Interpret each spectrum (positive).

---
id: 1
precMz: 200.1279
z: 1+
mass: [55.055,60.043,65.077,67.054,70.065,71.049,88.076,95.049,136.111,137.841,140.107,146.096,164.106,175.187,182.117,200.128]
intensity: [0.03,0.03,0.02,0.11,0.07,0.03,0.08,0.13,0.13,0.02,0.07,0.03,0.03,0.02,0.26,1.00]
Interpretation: Ion C10H18NO3+, likely [M+H]+ of C10H17NO3; structure open. Estimated probability 0.96. Retention time: 5.0 min. Collision energy 50.
Assigned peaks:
  55.055 C4H7+ (C6H11NO3 lost)
  67.054 C5H7+ (C5H11NO3 lost)
  70.065 C4H8N+ (C6H10O3 lost)
  71.049 C4H7O+ (C6H11NO2 lost)
  88.076 C4H10NO+ (C6H8O2 lost)
  95.049 C6H7O+ (C4H11NO2 lost)
  136.111 C9H14N+ (CH2O2 + H2O lost)
  140.107 C8H14NO+ (C2H4O2 lost)
  146.096 C10H12N+ (3 H2O lost)
  164.106 C10H14NO+ (2 H2O lost)
  182.117 C10H16NO2+ (H2O lost)
  200.128 precursor

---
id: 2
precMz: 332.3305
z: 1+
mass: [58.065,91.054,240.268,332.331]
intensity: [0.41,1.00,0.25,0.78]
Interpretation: Benzyl-dimethyl-tetradecylammonium, CCCCCCCCCCCCCC[N+](C)(C)Cc1ccccc1 or a close isomer (C23H42N, [M]+). Class: Benzene and substituted derivatives. Estimated probability 0.97. Retention time: 5.1 min. Collision energy 50.
Assigned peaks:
  58.065 C3H8N+
  91.054 C7H7+
  240.268 C16H34N+ (C7H8 lost)
  332.331 precursor
Chance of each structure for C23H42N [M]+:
  Benzyl-dimethyl-tetradecylammonium, CCCCCCCCCCCCCC[N+](C)(C)Cc1ccccc1 0.97
  other 0.03

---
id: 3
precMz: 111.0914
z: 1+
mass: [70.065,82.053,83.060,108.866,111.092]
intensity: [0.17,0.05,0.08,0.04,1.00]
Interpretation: Composition C6H11N2+; not identified further. Estimated probability 1.00. Retention time: 5.1 min. Collision energy 50.
Assigned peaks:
  70.065 C4H8N+ (C2H3N lost)
  83.060 C4H7N2+ (C2H4 lost)
  111.092 precursor

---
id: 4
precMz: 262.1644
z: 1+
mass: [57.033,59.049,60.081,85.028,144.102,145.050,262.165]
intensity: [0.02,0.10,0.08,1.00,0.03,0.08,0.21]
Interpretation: acylcarnitine; CAR 5:0;O; C12H23NO5; [M+H]+. Retention time: 5.1 min. Collision energy 50.
Assigned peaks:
  59.049 C3H7O+
  60.081 C3H10N+
  85.028 C4H5O2+ (C8H19NO3 lost)
  145.050 C6H9O4+ (C6H15NO lost)
  262.165 precursor

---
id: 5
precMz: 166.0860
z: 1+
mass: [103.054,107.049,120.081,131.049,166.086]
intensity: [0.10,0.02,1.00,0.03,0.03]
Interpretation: Putatively Phenylalanine (C9H11NO2, [M+H]+): NC(Cc1ccccc1)C(=O)O. Compound class: Organic acids and derivatives / Carboxylic acids and derivatives. Retention time: 5.1 min. Collision energy 50.
Assigned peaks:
  103.054 C8H7+ (CH5NO2 lost)
  107.049 C7H7O+ (C2H5NO lost)
  120.081 C8H10N+ (CH2O2 lost)
  131.049 C9H7O+ (H2O + NH3 lost)
  166.086 precursor

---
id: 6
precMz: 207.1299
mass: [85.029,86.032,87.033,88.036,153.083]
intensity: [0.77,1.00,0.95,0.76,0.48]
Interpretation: No confident match or formula. Retention time: 5.1 min. Collision energy 50.

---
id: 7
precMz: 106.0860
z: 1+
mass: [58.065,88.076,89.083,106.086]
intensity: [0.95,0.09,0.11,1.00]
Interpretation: Ion C4H12NO2+, likely [M+H]+ of C4H11NO2; structure open. Estimated probability 0.92. Retention time: 5.1 min. Collision energy 50.
Assigned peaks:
  58.065 C3H8N+ (CH4O2 lost)
  88.076 C4H10NO+ (H2O lost)
  106.086 precursor
Chance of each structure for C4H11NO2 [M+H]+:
  2-hydroxy-N,N-dimethylethanamine oxide, C[N+](C)([O-])CCO 0.49
  other 0.51

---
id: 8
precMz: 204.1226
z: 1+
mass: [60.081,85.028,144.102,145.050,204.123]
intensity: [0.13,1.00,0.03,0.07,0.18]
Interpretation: Composition C9H18NO4+; not identified further. Class: Carboxylic acids and derivatives. Estimated probability 1.00. Retention time: 5.1 min. Collision energy 50.
Assigned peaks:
  60.081 C3H10N+ (C6H8O4 lost)
  85.028 C4H5O2+ (C5H13NO2 lost)
  145.050 C6H9O4+ (C3H9N lost)
  204.123 precursor

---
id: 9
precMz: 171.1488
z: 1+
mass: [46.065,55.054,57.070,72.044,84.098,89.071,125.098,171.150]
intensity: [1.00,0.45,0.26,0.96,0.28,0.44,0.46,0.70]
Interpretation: Ion C9H19N2O+, likely [M+H]+ of C9H18N2O; structure open. Class: Organic carbonic acids and derivatives. Estimated probability 0.98. Retention time: 5.1 min. Collision energy 50.
Assigned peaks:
  46.065 C2H8N+ (C7H11NO lost)
  55.054 C4H7+ (C5H12N2O lost)
  57.070 C4H9+ (C5H10N2O lost)
  72.044 C3H6NO+ (C6H13N lost)
  89.071 C3H9N2O+ (C6H10 lost)
  171.150 precursor
Chance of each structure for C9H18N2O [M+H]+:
  3-Cyclohexyl-1,1-dimethylurea, CN(C)C(=O)NC1CCCCC1 0.34
  other 0.66

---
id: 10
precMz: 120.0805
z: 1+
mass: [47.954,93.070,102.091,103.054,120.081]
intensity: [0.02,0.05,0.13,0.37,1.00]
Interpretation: Composition C8H10N+; not identified further. Possibly formed in the source. Estimated probability 0.99. Retention time: 5.1 min. Collision energy 50.
Assigned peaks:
  93.070 C7H9+ (HCN lost)
  103.054 C8H7+ (NH3 lost)
  120.081 precursor

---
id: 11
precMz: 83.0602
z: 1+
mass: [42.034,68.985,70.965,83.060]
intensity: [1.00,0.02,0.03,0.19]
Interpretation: Composition C4H7N2+; not identified further. Estimated probability 1.00. Retention time: 5.1 min. Collision energy 50.
Assigned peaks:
  42.034 C2H4N+ (C2H3N lost)
  83.060 precursor

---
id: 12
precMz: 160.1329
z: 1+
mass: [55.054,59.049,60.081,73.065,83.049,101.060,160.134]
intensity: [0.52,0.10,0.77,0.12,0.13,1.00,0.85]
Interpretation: Composition C8H18NO2+; not identified further. Estimated probability 1.00. Retention time: 5.0 min. Collision energy 50.
Assigned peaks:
  55.054 C4H7+ (C4H11NO2 lost)
  59.049 C3H7O+ (C5H11NO lost)
  60.081 C3H10N+ (C5H8O2 lost)
  73.065 C4H9O+ (C4H9NO lost)
  83.049 C5H7O+ (C3H11NO lost)
  101.060 C5H9O2+ (C3H9N lost)
  160.134 precursor

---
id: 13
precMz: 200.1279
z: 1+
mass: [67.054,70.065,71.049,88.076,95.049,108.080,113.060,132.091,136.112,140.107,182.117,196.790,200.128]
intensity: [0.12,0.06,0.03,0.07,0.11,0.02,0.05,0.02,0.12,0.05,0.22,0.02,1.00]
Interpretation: Ion C10H18NO3+, likely [M+H]+ of C10H17NO3; structure open. Estimated probability 0.98. Retention time: 5.1 min. Collision energy 50.
Assigned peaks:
  67.054 C5H7+ (C5H11NO3 lost)
  70.065 C4H8N+ (C6H10O3 lost)
  71.049 C4H7O+ (C6H11NO2 lost)
  88.076 C4H10NO+ (C6H8O2 lost)
  95.049 C6H7O+ (C4H11NO2 lost)
  108.080 C7H10N+ (C3H8O3 lost)
  113.060 C6H9O2+ (C4H9NO lost)
  136.112 C9H14N+ (CH2O2 + H2O lost)
  140.107 C8H14NO+ (C2H4O2 lost)
  182.117 C10H16NO2+ (H2O lost)
  200.128 precursor

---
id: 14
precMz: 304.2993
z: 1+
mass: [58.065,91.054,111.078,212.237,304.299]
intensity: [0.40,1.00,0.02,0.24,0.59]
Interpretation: Composition C21H38N+; not identified further. Class: Benzene and substituted derivatives. Estimated probability 1.00. Retention time: 5.0 min. Collision energy 50.
Assigned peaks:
  58.065 C3H8N+
  91.054 C7H7+
  212.237 C14H30N+ (C7H8 lost)
  304.299 precursor

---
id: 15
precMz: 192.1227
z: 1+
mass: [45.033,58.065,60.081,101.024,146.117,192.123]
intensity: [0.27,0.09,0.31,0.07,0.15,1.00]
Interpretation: Composition C8H18NO4+; not identified further. Estimated probability 1.00. Retention time: 5.1 min. Collision energy 50.
Assigned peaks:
  45.033 C2H5O+ (C6H13NO3 lost)
  58.065 C3H8N+ (C5H10O4 lost)
  60.081 C3H10N+ (C5H8O4 lost)
  101.024 C4H5O3+ (C4H13NO lost)
  146.117 C7H16NO2+ (CH2O2 lost)
  192.123 precursor

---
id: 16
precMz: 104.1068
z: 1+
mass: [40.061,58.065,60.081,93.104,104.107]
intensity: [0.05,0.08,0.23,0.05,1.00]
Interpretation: Composition C5H14NO+; not identified further. Class: Organonitrogen compounds. Estimated probability 1.00. Retention time: 5.1 min. Collision energy 50.
Assigned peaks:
  58.065 C3H8N+ (C2H6O lost)
  60.081 C3H10N+ (C2H4O lost)
  104.107 precursor

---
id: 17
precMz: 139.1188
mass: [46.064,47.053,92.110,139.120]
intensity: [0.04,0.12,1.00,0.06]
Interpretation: Unknown. Retention time: 5.1 min. Collision energy 50.

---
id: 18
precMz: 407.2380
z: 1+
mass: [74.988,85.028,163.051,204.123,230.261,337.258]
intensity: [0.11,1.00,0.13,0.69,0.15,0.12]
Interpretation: Composition C18H35N2O8+; not identified further. Another ion of the same compound would help confirm this. Estimated probability 0.91. Retention time: 5.1 min. Collision energy 50.
Assigned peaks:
  85.028 C4H5O2+
  163.051 C8H7N2O2+
  204.123 C9H18NO4+

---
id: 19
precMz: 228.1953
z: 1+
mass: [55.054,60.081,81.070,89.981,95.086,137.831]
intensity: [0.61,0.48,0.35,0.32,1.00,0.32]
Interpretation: Composition C13H26NO2+; not identified further. Estimated probability 1.00. Retention time: 5.1 min. Collision energy 50.
Assigned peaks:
  55.054 C4H7+ (C9H19NO2 lost)
  81.070 C6H9+ (C7H17NO2 lost)
  95.086 C7H11+ (C6H15NO2 lost)

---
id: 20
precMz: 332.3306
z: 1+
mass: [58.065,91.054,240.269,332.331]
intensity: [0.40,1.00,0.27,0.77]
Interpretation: Benzyl-dimethyl-tetradecylammonium, CCCCCCCCCCCCCC[N+](C)(C)Cc1ccccc1 or a close isomer (C23H42N, [M]+). Class: Benzene and substituted derivatives. Estimated probability 0.97. Retention time: 5.0 min. Collision energy 50.
Assigned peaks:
  58.065 C3H8N+
  91.054 C7H7+
  240.269 C16H34N+ (C7H8 lost)
  332.331 precursor
Chance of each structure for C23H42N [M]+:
  Benzyl-dimethyl-tetradecylammonium, CCCCCCCCCCCCCC[N+](C)(C)Cc1ccccc1 0.97
  other 0.03

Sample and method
Organism or sample type: Homo sapiens (uninfected)
Instrument: Thermo Orbitrap Exploris 240
Sample metadata: health: uninfected; treatment: vehicle (DMSO); time: 12 h; material: red blood cells; chromatography: HILIC; Atlantis Premier BEH Z-HILIC (100 x 2.1mm, 1.7um)
Data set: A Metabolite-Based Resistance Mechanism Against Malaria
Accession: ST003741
